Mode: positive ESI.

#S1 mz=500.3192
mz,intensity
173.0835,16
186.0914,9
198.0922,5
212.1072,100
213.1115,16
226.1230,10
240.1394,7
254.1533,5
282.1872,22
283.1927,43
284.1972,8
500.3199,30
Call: No annotation. RT 15.9 min.

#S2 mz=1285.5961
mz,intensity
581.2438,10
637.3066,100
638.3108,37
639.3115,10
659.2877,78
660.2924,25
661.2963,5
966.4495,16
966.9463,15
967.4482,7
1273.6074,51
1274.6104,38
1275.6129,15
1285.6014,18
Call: Unassigned. RT 15.8 min.

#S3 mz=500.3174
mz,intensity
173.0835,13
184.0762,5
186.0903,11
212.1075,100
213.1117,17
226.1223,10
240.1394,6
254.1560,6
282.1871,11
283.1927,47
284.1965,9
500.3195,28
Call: Unassigned. RT 15.1 min.

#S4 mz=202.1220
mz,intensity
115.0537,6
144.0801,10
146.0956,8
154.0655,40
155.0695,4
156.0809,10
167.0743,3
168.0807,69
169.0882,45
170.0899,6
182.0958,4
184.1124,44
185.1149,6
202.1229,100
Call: C13H16NO+; most likely C13H15NO as [M+H]+. No structure assigned. RT 14.3 min.
Annotated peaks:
  202.1229 precursor
  184.1124 C13H14N+
  169.0882 C12H11N+•
  168.0807 C12H10N+
  156.0809 C11H10N+
  154.0655 C11H8N+
  146.0956 C10H12N+
  144.0801 C10H10N+
  115.0537 C9H7+

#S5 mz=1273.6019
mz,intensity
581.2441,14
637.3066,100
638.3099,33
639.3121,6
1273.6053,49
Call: No confident match or formula. RT 15.8 min.

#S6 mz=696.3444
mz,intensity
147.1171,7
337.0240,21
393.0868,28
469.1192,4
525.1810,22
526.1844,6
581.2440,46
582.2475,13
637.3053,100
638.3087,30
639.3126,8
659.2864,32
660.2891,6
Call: Unknown. RT 15.8 min.

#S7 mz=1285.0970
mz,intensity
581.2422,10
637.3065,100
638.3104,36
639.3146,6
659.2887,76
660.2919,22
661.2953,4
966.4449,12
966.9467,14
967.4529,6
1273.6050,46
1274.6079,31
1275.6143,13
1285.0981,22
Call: Unassigned. RT 15.7 min.

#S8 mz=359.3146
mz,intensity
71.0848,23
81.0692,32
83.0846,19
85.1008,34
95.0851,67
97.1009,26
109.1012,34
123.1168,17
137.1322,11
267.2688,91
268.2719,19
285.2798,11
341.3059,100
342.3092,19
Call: [M+H]+ of MG 18:0, C21H42O4; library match, given at the level the spectrum supports. Class: monoacylglycerol. RT 16.2 min.
Annotated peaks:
  267.2688 C18H35O+
  137.1322 C10H17+
  123.1168 C9H15+
  109.1012 C8H13+
  97.1009 C7H13+
  95.0851 C7H11+
  85.1008 C6H13+
  83.0846 C6H11+
  81.0692 C6H9+
  71.0848 C5H11+

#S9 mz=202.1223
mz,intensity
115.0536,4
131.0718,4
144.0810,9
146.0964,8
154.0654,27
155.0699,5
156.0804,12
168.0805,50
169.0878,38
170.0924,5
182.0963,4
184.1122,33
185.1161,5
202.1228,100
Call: C13H16NO+; most likely C13H15NO as [M+H]+. No structure assigned. RT 14.3 min.
Annotated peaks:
  202.1228 precursor
  184.1122 C13H14N+
  169.0878 C12H11N+•
  168.0805 C12H10N+
  156.0804 C11H10N+
  154.0654 C11H8N+
  146.0964 C10H12N+
  144.0810 C10H10N+
  115.0536 C9H7+

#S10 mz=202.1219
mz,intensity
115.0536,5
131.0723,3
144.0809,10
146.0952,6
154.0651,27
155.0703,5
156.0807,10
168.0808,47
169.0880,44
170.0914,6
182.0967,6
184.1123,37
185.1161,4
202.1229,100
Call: C13H16NO+; most likely C13H15NO as [M+H]+. No structure assigned. RT 14.3 min.
Annotated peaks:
  202.1229 precursor
  184.1123 C13H14N+
  169.0880 C12H11N+•
  168.0808 C12H10N+
  156.0807 C11H10N+
  154.0651 C11H8N+
  146.0952 C10H12N+
  144.0809 C10H10N+
  115.0536 C9H7+

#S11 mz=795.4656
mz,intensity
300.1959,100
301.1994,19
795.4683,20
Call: Unassigned. RT 17.3 min.

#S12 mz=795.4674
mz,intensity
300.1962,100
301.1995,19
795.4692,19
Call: Unknown. RT 17.3 min.

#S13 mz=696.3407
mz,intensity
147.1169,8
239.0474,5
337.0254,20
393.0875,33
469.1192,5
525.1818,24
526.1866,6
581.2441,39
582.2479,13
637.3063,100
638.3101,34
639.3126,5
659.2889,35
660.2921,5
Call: Unknown. RT 15.8 min.

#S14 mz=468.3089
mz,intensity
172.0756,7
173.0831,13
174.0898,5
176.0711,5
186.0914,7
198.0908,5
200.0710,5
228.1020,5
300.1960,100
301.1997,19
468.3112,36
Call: Not annotated. RT 15.3 min.

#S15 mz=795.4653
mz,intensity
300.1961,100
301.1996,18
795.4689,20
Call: Unknown. RT 17.6 min.

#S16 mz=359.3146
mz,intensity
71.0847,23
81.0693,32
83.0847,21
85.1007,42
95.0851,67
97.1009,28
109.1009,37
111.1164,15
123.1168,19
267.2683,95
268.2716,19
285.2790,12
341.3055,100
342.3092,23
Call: C21H42O4, seen as [M+H]+: MG 18:0. The spectrum gives chain length, not branching or attachment site. Compound class: monoacylglycerol. RT 16.3 min.
Annotated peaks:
  341.3055 C21H41O3+
  285.2790 C18H37O2+
  267.2683 C18H35O+
  123.1168 C9H15+
  111.1164 C8H15+
  109.1009 C8H13+
  97.1009 C7H13+
  95.0851 C7H11+
  85.1007 C6H13+
  83.0847 C6H11+
  81.0693 C6H9+
  71.0847 C5H11+

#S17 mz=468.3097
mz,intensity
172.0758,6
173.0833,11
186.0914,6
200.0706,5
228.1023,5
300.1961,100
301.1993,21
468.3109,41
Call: No confident match or formula. RT 15.1 min.

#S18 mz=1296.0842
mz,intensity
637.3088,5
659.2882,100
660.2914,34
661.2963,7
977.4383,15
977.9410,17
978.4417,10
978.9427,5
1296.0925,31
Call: Not annotated. RT 15.8 min.

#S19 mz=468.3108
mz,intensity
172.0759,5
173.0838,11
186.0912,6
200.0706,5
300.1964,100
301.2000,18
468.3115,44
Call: Not annotated. RT 15.3 min.

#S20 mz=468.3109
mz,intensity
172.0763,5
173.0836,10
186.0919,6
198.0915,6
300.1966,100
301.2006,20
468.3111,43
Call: Unknown. RT 15.6 min.

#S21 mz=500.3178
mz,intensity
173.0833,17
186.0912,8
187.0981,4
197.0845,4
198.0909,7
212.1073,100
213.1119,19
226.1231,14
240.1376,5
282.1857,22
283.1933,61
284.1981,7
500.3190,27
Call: No confident match or formula. RT 15.9 min.

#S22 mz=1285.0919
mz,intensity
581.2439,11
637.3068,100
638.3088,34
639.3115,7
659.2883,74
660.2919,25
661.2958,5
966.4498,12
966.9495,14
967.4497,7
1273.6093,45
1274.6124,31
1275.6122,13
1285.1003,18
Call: Unassigned. RT 15.7 min.

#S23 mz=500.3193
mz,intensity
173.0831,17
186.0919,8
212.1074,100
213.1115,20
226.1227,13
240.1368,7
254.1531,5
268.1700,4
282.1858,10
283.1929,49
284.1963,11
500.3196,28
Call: Unassigned. RT 15.1 min.

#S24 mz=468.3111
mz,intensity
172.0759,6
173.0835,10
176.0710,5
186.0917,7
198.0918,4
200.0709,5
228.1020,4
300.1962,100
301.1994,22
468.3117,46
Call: Unknown. RT 15.0 min.

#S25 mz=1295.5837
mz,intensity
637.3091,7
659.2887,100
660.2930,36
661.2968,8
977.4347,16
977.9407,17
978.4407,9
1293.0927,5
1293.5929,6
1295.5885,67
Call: Not annotated. RT 15.7 min.

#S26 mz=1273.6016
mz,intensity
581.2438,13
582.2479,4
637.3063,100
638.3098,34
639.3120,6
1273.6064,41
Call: Unassigned. RT 15.7 min.

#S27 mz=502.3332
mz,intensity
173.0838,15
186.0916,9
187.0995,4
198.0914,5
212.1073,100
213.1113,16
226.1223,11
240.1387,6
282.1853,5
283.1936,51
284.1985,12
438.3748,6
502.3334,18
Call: No annotation. RT 15.4 min.

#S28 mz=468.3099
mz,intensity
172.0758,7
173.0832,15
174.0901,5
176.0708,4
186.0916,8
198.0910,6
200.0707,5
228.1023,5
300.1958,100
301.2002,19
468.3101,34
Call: No confident match or formula. RT 15.3 min.

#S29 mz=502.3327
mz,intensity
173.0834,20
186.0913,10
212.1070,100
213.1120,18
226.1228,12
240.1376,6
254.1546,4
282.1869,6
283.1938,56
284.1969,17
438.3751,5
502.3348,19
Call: No confident match or formula. RT 15.4 min.

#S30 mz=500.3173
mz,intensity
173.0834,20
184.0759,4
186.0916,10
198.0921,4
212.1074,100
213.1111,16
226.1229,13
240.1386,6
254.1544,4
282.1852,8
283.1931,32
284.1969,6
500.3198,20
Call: No annotation. RT 15.1 min.

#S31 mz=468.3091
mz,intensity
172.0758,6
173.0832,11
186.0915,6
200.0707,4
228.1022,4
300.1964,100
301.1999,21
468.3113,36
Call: Unassigned. RT 15.1 min.

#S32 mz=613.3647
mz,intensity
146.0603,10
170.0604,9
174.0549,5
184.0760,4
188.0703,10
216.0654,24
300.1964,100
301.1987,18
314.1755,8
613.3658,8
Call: No confident match or formula. RT 16.7 min.

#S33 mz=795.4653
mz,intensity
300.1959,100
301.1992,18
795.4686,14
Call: Unassigned. RT 17.3 min.

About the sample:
Organism: Burkholderia thailandensis
Acquired on: impact II
Preparation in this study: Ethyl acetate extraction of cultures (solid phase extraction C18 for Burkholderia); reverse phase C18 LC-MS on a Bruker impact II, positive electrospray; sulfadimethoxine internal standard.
Material: bacterial culture extract
Extract: ethyl acetate (100%)
Tags: microbeMAAST, Burkholderia, Virbrio
